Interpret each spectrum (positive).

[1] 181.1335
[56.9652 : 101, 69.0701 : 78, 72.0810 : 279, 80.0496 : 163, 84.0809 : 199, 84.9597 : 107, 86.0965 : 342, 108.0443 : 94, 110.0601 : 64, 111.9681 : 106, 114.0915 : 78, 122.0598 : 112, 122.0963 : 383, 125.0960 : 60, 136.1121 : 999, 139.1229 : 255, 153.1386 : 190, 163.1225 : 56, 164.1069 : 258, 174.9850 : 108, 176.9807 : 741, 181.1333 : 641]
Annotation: Composition C10H17N2O+; not identified further. RT 113 s.
Fragment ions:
- 69.0701 = C5H9+
- 72.0810 = C4H10N+
- 80.0496 = C5H6N+
- 84.0809 = C5H10N+ (loss of C5H7NO)
- 86.0965 = C5H12N+ (loss of C5H5NO)
- 108.0443 = C6H6NO+ (loss of C4H11N)
- 110.0601 = C6H8NO+ (loss of C4H9N)
- 114.0915 = C6H12NO+ (loss of C4H5N)
- 122.0598 = C7H8NO+ (loss of C3H9N)
- 122.0963 = C8H12N+ (loss of C2H5NO)
- 125.0960 = C8H13O+ (loss of C2H4N2)
- 136.1121 = C9H14N+ (loss of CH3NO)
- 139.1229 = C8H15N2+ (loss of C2H2O)
- 153.1386 = C9H17N2+ (loss of CO)
- 163.1225 = C10H15N2+ (loss of H2O)
- 164.1069 = C10H14NO+ (loss of NH3)
- 181.1333 = precursor

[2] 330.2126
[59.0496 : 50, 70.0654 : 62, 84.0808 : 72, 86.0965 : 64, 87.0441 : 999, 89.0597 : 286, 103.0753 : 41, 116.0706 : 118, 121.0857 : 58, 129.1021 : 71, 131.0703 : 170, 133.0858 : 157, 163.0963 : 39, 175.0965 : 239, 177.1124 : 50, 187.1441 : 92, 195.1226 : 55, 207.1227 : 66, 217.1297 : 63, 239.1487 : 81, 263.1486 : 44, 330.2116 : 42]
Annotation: Composition C13H32NO8+; not identified further. Another ion of the same compound would help confirm this. RT 114 s.
Fragment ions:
- 59.0496 = C3H7O+
- 70.0654 = C4H8N+
- 84.0808 = C5H10N+
- 86.0965 = C5H12N+
- 87.0441 = C4H7O2+
- 89.0597 = C4H9O2+
- 103.0753 = C5H11O2+
- 116.0706 = C5H10NO2+
- 121.0857 = C5H13O3+
- 131.0703 = C6H11O3+
- 175.0965 = C8H15O4+
- 177.1124 = C8H17O4+
- 195.1226 = C8H19O5+
- 239.1487 = C10H23O6+ (loss of C3H9NO2)
- 263.1486 = C12H23O6+ (loss of CH9NO2)
- 330.2116 = precursor

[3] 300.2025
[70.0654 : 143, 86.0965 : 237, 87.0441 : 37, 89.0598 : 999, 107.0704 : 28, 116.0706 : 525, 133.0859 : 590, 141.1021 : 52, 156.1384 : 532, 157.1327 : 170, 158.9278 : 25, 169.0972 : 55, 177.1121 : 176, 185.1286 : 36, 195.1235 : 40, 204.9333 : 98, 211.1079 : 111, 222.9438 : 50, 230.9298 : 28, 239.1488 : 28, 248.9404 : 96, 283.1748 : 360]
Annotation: Composition C12H30NO7+; not identified further. Class: Organooxygen compounds. RT 114 s.
Fragment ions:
- 89.0598 = C4H9O2+
- 156.1384 = C9H18NO+
- 283.1748 = C12H27O7+ (loss of NH3)

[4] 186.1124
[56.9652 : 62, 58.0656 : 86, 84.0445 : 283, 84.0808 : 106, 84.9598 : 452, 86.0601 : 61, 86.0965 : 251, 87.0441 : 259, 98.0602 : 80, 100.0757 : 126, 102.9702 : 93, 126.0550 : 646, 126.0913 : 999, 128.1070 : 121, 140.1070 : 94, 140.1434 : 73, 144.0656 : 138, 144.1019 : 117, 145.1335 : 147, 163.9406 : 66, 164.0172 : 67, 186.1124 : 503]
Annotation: Composition C9H16NO3+; not identified further. RT 115 s.
Fragment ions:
- 58.0656 = C3H8N+
- 84.0445 = C4H6NO+
- 84.0808 = C5H10N+
- 86.0601 = C4H8NO+
- 86.0965 = C5H12N+
- 87.0441 = C4H7O2+ (loss of C5H9NO)
- 98.0602 = C5H8NO+ (loss of C4H8O2)
- 100.0757 = C5H10NO+ (loss of C4H6O2)
- 126.0550 = C6H8NO2+ (loss of C3H8O)
- 126.0913 = C7H12NO+ (loss of C2H4O2)
- 128.1070 = C7H14NO+ (loss of C2H2O2)
- 140.1070 = C8H14NO+ (loss of CH2O2)
- 144.0656 = C6H10NO3+ (loss of C3H6)
- 144.1019 = C7H14NO2+ (loss of C2H2O)
- 186.1124 = precursor

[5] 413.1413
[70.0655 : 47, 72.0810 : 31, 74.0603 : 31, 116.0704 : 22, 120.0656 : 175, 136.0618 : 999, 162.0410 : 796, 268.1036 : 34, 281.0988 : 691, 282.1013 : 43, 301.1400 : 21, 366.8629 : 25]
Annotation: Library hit: N6-Threonylcarbamoyladenosine; C15H20N6O8; [M+H]+; CC(O)C(NC(=O)Nc1ncnc2c1ncn2C1OC(CO)C(O)C1O)C(=O)O. Stereochemistry is not determined. (Purine nucleosides). RT 117 s.
Fragment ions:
- 74.0603 = C3H8NO+
- 120.0656 = C4H10NO3+ from *NC(C(=O)O)C(C)O
- 136.0618 = C5H6N5+ protonated adenine
- 162.0410 = C6H4N5O+
- 281.0988 = C10H13N6O4+ from *n1cnc2c(NC(=O)NC(C(=O)O)C(C)O)ncnc21

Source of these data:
Sample origin: Homo sapiens
Acquired on: Q Exactive
Study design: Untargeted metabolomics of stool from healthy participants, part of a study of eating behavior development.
Material: stool
Extract: ethanol-water (9:1)
Clinical group: healthy
Method: C18 RP-UHPLC, Q Exactive, positive mode
Title: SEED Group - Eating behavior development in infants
